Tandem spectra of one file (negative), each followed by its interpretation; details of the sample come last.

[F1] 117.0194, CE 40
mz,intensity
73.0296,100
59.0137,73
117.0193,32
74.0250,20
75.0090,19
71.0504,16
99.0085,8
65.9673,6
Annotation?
Ion formula C4H5O4-; adduct and structure open. (p = 1.00). RT 12.2 min.
Annotated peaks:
- 117.0193 C4H5O4- (precursor)
- 99.0085 C4H3O3- (H2O lost)
- 75.0090 C2H3O3- (C2H2O lost)
- 73.0296 C3H5O2- (CO2 lost)
- 59.0137 C2H3O2- (C2H2O2 lost)

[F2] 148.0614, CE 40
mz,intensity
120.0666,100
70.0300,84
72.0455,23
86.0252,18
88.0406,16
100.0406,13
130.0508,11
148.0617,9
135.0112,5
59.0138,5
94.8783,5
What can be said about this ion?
Ion formula C5H10NO4-; adduct and structure open. (p = 1.00). RT 12.2 min.
Annotated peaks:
- 148.0617 C5H10NO4- (precursor)
- 130.0508 C5H8NO3- (H2O lost)
- 120.0666 C4H10NO3- (CO lost)
- 100.0406 C4H6NO2- (CH4O2 lost)
- 88.0406 C3H6NO2- (C2H4O2 lost)
- 86.0252 C3H4NO2- (C2H6O2 lost)
- 72.0455 C3H6NO- (C2H4O3 lost)
- 70.0300 C3H4NO- (C2H6O3 lost)
- 59.0138 C2H3O2- (C3H7NO2 lost)

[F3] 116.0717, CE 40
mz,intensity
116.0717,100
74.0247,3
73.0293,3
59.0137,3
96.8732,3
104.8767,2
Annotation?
Ion formula C5H10NO2-; adduct and structure open. (p = 1.00). RT 12.3 min.
Annotated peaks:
- 116.0717 C5H10NO2- (precursor)
- 74.0247 C2H4NO2- (C3H6 lost)
- 73.0293 C3H5O2- (C2H5N lost)
- 59.0137 C2H3O2- (C3H7N lost)

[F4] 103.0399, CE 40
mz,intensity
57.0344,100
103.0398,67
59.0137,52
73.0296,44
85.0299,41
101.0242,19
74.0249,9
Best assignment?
Ion formula C4H7O3-; adduct and structure open. (p = 1.00). RT 12.3 min.
Annotated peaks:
- 103.0398 C4H7O3- (precursor)
- 85.0299 C4H5O2- (H2O lost)
- 73.0296 C3H5O2- (CH2O lost)
- 59.0137 C2H3O2- (C2H4O lost)
- 57.0344 C3H5O- (CH2O2 lost)

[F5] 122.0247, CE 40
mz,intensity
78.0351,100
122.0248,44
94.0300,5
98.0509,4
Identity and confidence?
Likely formula C6H5NO2 ([M-H]-, ion C6H4NO2-). (p = 0.97). RT 12.3 min.
Annotated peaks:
- 122.0248 C6H4NO2- (precursor)
- 94.0300 C5H4NO- (CO lost)
- 78.0351 C5H4N- (CO2 lost)
Candidates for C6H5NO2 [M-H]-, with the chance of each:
- 0.38 nicotinic acid, O=C(O)c1cccnc1
- 0.06 Isonicotinic acid, O=C(O)c1ccncc1
- 0.56 none of these

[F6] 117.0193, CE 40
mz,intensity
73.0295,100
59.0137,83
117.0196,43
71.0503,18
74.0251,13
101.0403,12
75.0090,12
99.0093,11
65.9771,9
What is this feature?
Ion formula C4H5O4-; adduct and structure open. (p = 1.00). RT 12.4 min.
Annotated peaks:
- 117.0196 C4H5O4- (precursor)
- 99.0093 C4H3O3- (H2O lost)
- 75.0090 C2H3O3- (C2H2O lost)
- 73.0295 C3H5O2- (CO2 lost)
- 59.0137 C2H3O2- (C2H2O2 lost)

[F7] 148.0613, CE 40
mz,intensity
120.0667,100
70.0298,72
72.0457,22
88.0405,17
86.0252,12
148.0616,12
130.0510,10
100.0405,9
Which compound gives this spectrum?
Ion formula C5H10NO4-; adduct and structure open. (p = 1.00). RT 12.4 min.
Annotated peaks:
- 148.0616 C5H10NO4- (precursor)
- 130.0510 C5H8NO3- (H2O lost)
- 120.0667 C4H10NO3- (CO lost)
- 100.0405 C4H6NO2- (CH4O2 lost)
- 88.0405 C3H6NO2- (C2H4O2 lost)
- 86.0252 C3H4NO2- (C2H6O2 lost)
- 72.0457 C3H6NO- (C2H4O3 lost)
- 70.0298 C3H4NO- (C2H6O3 lost)

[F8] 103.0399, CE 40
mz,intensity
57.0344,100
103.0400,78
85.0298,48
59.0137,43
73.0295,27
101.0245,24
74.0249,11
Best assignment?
Ion formula C4H7O3-; adduct and structure open. (p = 1.00). RT 12.5 min.
Annotated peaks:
- 103.0400 C4H7O3- (precursor)
- 85.0298 C4H5O2- (H2O lost)
- 73.0295 C3H5O2- (CH2O lost)
- 59.0137 C2H3O2- (C2H4O lost)
- 57.0344 C3H5O- (CH2O2 lost)

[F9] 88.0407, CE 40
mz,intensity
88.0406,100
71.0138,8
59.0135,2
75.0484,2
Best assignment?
Likely formula C3H7NO2 ([M-H]-, ion C3H6NO2-). (p = 0.97). RT 12.5 min.
Annotated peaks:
- 88.0406 C3H6NO2- (precursor)
- 71.0138 C3H3O2- (NH3 lost)
- 59.0135 C2H3O2- (CH3N lost)
Candidates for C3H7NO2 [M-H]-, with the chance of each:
- 0.21 beta-Alanine, NCCC(=O)O
- 0.79 none of these

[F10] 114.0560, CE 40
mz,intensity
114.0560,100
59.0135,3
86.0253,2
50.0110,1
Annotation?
Likely formula C5H9NO2 ([M-H]-, ion C5H8NO2-). (p = 0.90). RT 12.5 min.
Annotated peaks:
- 114.0560 C5H8NO2- (precursor)
- 86.0253 C3H4NO2- (C2H4 lost)
- 59.0135 C2H3O2- (C3H5N lost)

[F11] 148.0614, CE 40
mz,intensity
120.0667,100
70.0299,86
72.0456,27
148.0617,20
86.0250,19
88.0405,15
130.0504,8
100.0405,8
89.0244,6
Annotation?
Ion formula C5H10NO4-; adduct and structure open. (p = 1.00). RT 12.6 min.
Annotated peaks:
- 148.0617 C5H10NO4- (precursor)
- 130.0504 C5H8NO3- (H2O lost)
- 120.0667 C4H10NO3- (CO lost)
- 100.0405 C4H6NO2- (CH4O2 lost)
- 89.0244 C3H5O3- (C2H5NO lost)
- 88.0405 C3H6NO2- (C2H4O2 lost)
- 86.0250 C3H4NO2- (C2H6O2 lost)
- 72.0456 C3H6NO- (C2H4O3 lost)
- 70.0299 C3H4NO- (C2H6O3 lost)

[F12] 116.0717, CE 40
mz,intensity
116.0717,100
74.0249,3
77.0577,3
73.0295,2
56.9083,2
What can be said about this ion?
Ion formula C5H10NO2-; adduct and structure open. (p = 1.00). RT 12.6 min.
Annotated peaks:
- 116.0717 C5H10NO2- (precursor)
- 74.0249 C2H4NO2- (C3H6 lost)
- 73.0295 C3H5O2- (C2H5N lost)

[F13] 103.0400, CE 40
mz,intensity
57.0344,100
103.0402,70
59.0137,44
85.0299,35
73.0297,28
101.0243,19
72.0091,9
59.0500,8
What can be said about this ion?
Ion formula C4H7O3-; adduct and structure open. (p = 1.00). RT 12.7 min.
Annotated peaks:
- 103.0402 C4H7O3- (precursor)
- 85.0299 C4H5O2- (H2O lost)
- 73.0297 C3H5O2- (CH2O lost)
- 59.0500 C3H7O- (CO2 lost)
- 59.0137 C2H3O2- (C2H4O lost)
- 57.0344 C3H5O- (CH2O2 lost)

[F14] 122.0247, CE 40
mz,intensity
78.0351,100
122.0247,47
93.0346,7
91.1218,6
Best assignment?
Likely formula C6H5NO2 ([M-H]-, ion C6H4NO2-). (p = 0.98). RT 12.7 min.
Annotated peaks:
- 122.0247 C6H4NO2- (precursor)
- 78.0351 C5H4N- (CO2 lost)
Candidates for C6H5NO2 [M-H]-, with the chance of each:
- 0.41 nicotinic acid, O=C(O)c1cccnc1
- 0.11 Isonicotinic acid, O=C(O)c1ccncc1
- 0.03 5-cyanopenta-2,4-dienoic acid, N#CC=CC=CC(=O)O
- 0.45 none of these

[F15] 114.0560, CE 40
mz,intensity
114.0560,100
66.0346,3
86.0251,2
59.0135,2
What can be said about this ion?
Likely formula C5H9NO2 ([M-H]-, ion C5H8NO2-). (p = 0.90). RT 12.7 min.
Annotated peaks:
- 114.0560 C5H8NO2- (precursor)
- 86.0251 C3H4NO2- (C2H4 lost)
- 66.0346 C4H4N- (CH4O2 lost)
- 59.0135 C2H3O2- (C3H5N lost)
Candidates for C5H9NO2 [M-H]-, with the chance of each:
- 0.14 N-Allylglycine, C=CCNCC(=O)O
- 0.08 1-Aminocyclobutanecarboxylic acid, NC1(C(=O)O)CCC1
- 0.04 4-amino-2-methylenebutanoic acid, C=C(CCN)C(=O)O
- 0.74 none of these

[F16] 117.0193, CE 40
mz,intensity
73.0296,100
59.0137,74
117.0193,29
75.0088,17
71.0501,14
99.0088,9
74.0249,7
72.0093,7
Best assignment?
Ion formula C4H5O4-; adduct and structure open. (p = 1.00). RT 12.8 min.
Annotated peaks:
- 117.0193 C4H5O4- (precursor)
- 99.0088 C4H3O3- (H2O lost)
- 75.0088 C2H3O3- (C2H2O lost)
- 73.0296 C3H5O2- (CO2 lost)
- 59.0137 C2H3O2- (C2H2O2 lost)

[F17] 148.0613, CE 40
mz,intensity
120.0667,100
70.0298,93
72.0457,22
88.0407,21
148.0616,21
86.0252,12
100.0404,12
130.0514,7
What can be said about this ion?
Ion formula C5H10NO4-; adduct and structure open. (p = 1.00). RT 12.8 min.
Annotated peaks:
- 148.0616 C5H10NO4- (precursor)
- 130.0514 C5H8NO3- (H2O lost)
- 120.0667 C4H10NO3- (CO lost)
- 100.0404 C4H6NO2- (CH4O2 lost)
- 88.0407 C3H6NO2- (C2H4O2 lost)
- 86.0252 C3H4NO2- (C2H6O2 lost)
- 72.0457 C3H6NO- (C2H4O3 lost)
- 70.0298 C3H4NO- (C2H6O3 lost)

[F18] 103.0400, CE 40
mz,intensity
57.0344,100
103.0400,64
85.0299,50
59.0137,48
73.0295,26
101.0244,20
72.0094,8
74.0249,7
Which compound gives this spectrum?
Ion formula C4H7O3-; adduct and structure open. (p = 1.00). RT 12.8 min.
Annotated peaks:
- 103.0400 C4H7O3- (precursor)
- 85.0299 C4H5O2- (H2O lost)
- 73.0295 C3H5O2- (CH2O lost)
- 59.0137 C2H3O2- (C2H4O lost)
- 57.0344 C3H5O- (CH2O2 lost)

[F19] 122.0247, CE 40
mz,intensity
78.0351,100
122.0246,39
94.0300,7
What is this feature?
Likely formula C6H5NO2 ([M-H]-, ion C6H4NO2-). (p = 0.99). RT 12.9 min.
Annotated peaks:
- 122.0246 C6H4NO2- (precursor)
- 94.0300 C5H4NO- (CO lost)
- 78.0351 C5H4N- (CO2 lost)
Candidates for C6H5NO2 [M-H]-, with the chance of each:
- 0.18 nicotinic acid, O=C(O)c1cccnc1
- 0.06 Isonicotinic acid, O=C(O)c1ccncc1
- 0.04 3,4-didehydro-1,2-dihydropyridine-6-carboxylic acid, O=C(O)C1=CC#CCN1
- 0.72 none of these

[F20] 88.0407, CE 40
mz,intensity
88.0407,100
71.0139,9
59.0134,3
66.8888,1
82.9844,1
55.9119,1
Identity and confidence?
Likely formula C3H7NO2 ([M-H]-, ion C3H6NO2-). (p = 0.90). RT 12.9 min.
Annotated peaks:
- 88.0407 C3H6NO2- (precursor)
- 71.0139 C3H3O2- (NH3 lost)
- 59.0134 C2H3O2- (CH3N lost)
Candidates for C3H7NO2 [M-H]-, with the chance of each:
- 0.41 beta-Alanine, NCCC(=O)O
- 0.03 Alanine, CC(N)C(=O)O
- 0.56 none of these

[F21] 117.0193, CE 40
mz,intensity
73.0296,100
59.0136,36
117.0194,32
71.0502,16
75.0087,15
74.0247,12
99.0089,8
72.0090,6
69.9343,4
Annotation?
Ion formula C4H5O4-; adduct and structure open. (p = 1.00). RT 13.0 min.
Annotated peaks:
- 117.0194 C4H5O4- (precursor)
- 99.0089 C4H3O3- (H2O lost)
- 75.0087 C2H3O3- (C2H2O lost)
- 73.0296 C3H5O2- (CO2 lost)
- 59.0136 C2H3O2- (C2H2O2 lost)

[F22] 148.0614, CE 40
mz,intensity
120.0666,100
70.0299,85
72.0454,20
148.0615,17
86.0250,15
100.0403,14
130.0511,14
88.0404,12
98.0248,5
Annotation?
Ion formula C5H10NO4-; adduct and structure open. (p = 1.00). RT 13.0 min.
Annotated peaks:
- 148.0615 C5H10NO4- (precursor)
- 130.0511 C5H8NO3- (H2O lost)
- 120.0666 C4H10NO3- (CO lost)
- 100.0403 C4H6NO2- (CH4O2 lost)
- 98.0248 C4H4NO2- (CH6O2 lost)
- 88.0404 C3H6NO2- (C2H4O2 lost)
- 86.0250 C3H4NO2- (C2H6O2 lost)
- 72.0454 C3H6NO- (C2H4O3 lost)
- 70.0299 C3H4NO- (C2H6O3 lost)

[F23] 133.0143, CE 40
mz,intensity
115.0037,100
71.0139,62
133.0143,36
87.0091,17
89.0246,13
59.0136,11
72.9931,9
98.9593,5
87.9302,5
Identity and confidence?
Ion formula C4H5O5-; adduct and structure open. (p = 1.00). RT 13.0 min.
Annotated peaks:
- 133.0143 C4H5O5- (precursor)
- 115.0037 C4H3O4- (H2O lost)
- 89.0246 C3H5O3- (CO2 lost)
- 87.0091 C3H3O3- (CH2O2 lost)
- 72.9931 C2HO3- (C2H4O2 lost)
- 71.0139 C3H3O2- (CH2O3 lost)
- 59.0136 C2H3O2- (C2H2O3 lost)

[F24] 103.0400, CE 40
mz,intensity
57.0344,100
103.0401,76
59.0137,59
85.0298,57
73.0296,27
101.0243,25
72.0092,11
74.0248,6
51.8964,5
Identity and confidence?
Ion formula C4H7O3-; adduct and structure open. (p = 1.00). RT 13.0 min.
Annotated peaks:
- 103.0401 C4H7O3- (precursor)
- 85.0298 C4H5O2- (H2O lost)
- 73.0296 C3H5O2- (CH2O lost)
- 59.0137 C2H3O2- (C2H4O lost)
- 57.0344 C3H5O- (CH2O2 lost)

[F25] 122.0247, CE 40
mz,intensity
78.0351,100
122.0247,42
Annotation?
Likely formula C6H5NO2 ([M-H]-, ion C6H4NO2-). (p = 0.98). RT 13.1 min.
Annotated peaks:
- 122.0247 C6H4NO2- (precursor)
- 78.0351 C5H4N- (CO2 lost)
Candidates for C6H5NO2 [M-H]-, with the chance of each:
- 0.41 nicotinic acid, O=C(O)c1cccnc1
- 0.12 Isonicotinic acid, O=C(O)c1ccncc1
- 0.03 5-cyanopenta-2,4-dienoic acid, N#CC=CC=CC(=O)O
- 0.44 none of these

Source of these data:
Source: Mus musculus
MS platform: Thermo Q Exactive Orbitrap
Study design: Untargeted metabolomics of mouse tumor antigen-specific OT-1 T cells with chronic ATF4 expression, comparing two genotypes with four biological replicates each. The study examines how sustained ATF4 activity alters T cell mitochondrial and TCA cycle metabolism.
Extract: 80% methanol
Material: T cells
This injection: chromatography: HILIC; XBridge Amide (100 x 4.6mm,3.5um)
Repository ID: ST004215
